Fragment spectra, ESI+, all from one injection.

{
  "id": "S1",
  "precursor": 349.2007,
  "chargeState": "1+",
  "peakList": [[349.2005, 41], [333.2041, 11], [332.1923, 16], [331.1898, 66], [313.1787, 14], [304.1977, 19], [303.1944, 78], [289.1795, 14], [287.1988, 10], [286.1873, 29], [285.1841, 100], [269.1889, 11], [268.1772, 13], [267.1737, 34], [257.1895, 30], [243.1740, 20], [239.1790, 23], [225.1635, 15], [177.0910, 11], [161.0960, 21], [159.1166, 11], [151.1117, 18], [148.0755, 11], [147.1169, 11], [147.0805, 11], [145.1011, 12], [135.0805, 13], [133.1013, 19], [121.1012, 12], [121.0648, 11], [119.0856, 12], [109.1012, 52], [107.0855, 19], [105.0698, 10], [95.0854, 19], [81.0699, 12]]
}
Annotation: Ion C20H29O5+, likely [M+H]+ of C20H28O5; structure open. tR 202 s.
Candidates for C20H28O5 [M+H]+, with the chance of each: Gibberellin A53, C=C1CC23CC1(O)CCC2C1(C)CCCC(C)(C(=O)O)C1C3C(=O)O, p=0.07 | C=C1CC23CC1CCC2C1(CO)CCCC(C)(C(=O)O)C1C3C(=O)O, p=0.07 | C=C1CC2(C=O)CC1CCC2C1(C)CCCC(C)(C(=O)O)C1C(=O)O, p=0.03 | none of these, p=0.83
Peaks: 81.0699 = C6H9+ | 95.0854 = C7H11+ | 105.0698 = C8H9+ | 107.0855 = C8H11+ | 109.1012 = C8H13+ | 119.0856 = C9H11+ | 121.0648 = C8H9O+ | 121.1012 = C9H13+ | 133.1013 = C10H13+ | 135.0805 = C9H11O+ | 145.1011 = C11H13+ | 147.0805 = C10H11O+ | 147.1169 = C11H15+ | 151.1117 = C10H15O+ | 159.1166 = C12H15+ | 161.0960 = C11H13O+ | 177.0910 = C11H13O2+ | 225.1635 = C17H21+ | 239.1790 = C18H23+ | 243.1740 = C17H23O+ | 257.1895 = C18H25O+ loss of C2H4O4 | 267.1737 = C19H23O+ loss of CH6O4 | 269.1889 = C19H25O+ loss of CH4O4 | 285.1841 = C19H25O2+ loss of CH2O2 + H2O | 287.1988 = C19H27O2+ loss of CH2O3 | 289.1795 = C18H25O3+ loss of C2H4O2 | 303.1944 = C19H27O3+ loss of CH2O2 | 313.1787 = C20H25O3+ loss of 2 H2O | 331.1898 = C20H27O4+ loss of H2O | 349.2005 = C20H29O5+ precursor

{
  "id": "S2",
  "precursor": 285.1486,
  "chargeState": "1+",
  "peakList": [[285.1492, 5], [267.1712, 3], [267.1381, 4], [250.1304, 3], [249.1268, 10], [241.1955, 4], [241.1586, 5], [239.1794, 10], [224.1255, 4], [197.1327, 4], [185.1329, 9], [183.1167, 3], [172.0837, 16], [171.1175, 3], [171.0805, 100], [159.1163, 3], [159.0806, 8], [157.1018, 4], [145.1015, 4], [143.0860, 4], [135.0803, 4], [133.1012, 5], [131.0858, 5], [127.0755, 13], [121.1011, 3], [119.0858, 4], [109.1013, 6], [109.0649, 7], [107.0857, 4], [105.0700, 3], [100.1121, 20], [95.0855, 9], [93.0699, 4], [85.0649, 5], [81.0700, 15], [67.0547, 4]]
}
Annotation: The ion is C18H21O3+. tR 205 s.
Peaks: 81.0700 = C6H9+ | 85.0649 = C5H9O+ | 93.0699 = C7H9+ | 95.0855 = C7H11+ | 107.0857 = C8H11+ | 109.0649 = C7H9O+ | 109.1013 = C8H13+ | 127.0755 = C7H11O2+ | 131.0858 = C10H11+ | 133.1012 = C10H13+ | 143.0860 = C11H11+ | 145.1015 = C11H13+ | 159.0806 = C11H11O+ | 171.0805 = C12H11O+ | 185.1329 = C14H17+ | 241.1586 = C17H21O+ loss of CO2 | 249.1268 = C18H17O+ loss of 2 H2O | 267.1381 = C18H19O2+ loss of H2O | 285.1492 = C18H21O3+ precursor

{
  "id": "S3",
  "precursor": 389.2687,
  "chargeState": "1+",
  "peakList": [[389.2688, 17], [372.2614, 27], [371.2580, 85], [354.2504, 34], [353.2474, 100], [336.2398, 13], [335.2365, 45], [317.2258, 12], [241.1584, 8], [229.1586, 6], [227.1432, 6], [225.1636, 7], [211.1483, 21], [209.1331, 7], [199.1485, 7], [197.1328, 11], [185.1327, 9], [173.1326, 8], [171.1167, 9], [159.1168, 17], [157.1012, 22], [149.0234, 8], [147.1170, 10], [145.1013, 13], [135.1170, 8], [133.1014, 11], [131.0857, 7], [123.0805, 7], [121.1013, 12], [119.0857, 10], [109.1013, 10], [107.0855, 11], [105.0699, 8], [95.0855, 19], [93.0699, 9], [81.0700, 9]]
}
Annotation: The ion is C24H37O4+. tR 210 s.
Peaks: 81.0700 = C6H9+ | 93.0699 = C7H9+ | 95.0855 = C7H11+ | 105.0699 = C8H9+ | 107.0855 = C8H11+ | 109.1013 = C8H13+ | 119.0857 = C9H11+ | 121.1013 = C9H13+ | 123.0805 = C8H11O+ | 131.0857 = C10H11+ | 133.1014 = C10H13+ | 135.1170 = C10H15+ | 145.1013 = C11H13+ | 147.1170 = C11H15+ | 149.0234 = C8H5O3+ | 157.1012 = C12H13+ | 159.1168 = C12H15+ | 171.1167 = C13H15+ | 173.1326 = C13H17+ | 185.1327 = C14H17+ | 197.1328 = C15H17+ | 199.1485 = C15H19+ | 209.1331 = C16H17+ | 211.1483 = C16H19+ | 225.1636 = C17H21+ | 227.1432 = C16H19O+ | 229.1586 = C16H21O+ | 241.1584 = C17H21O+ | 317.2258 = C24H29+ loss of H8O4 | 335.2365 = C24H31O+ loss of 3 H2O | 353.2474 = C24H33O2+ loss of 2 H2O | 371.2580 = C24H35O3+ loss of H2O | 389.2688 = C24H37O4+ precursor

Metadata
Organism or sample type: Mus musculus
Acquired on: Q-Exactive
Preparation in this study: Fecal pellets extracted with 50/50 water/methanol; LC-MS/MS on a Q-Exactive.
Sample: setting: In chamber; medium: high-fat diet; extract: 50/50 water/methanol; treatment: intermittent hypoxia (IHH); time: collection 9; latitude and longitude as deposited: 32.84 N, 117.26 W; cage: 10; genotype: LDLR knockout; dose: 4 weeks; material: feces
Title: Mouse Fecal Metabolites
Accession: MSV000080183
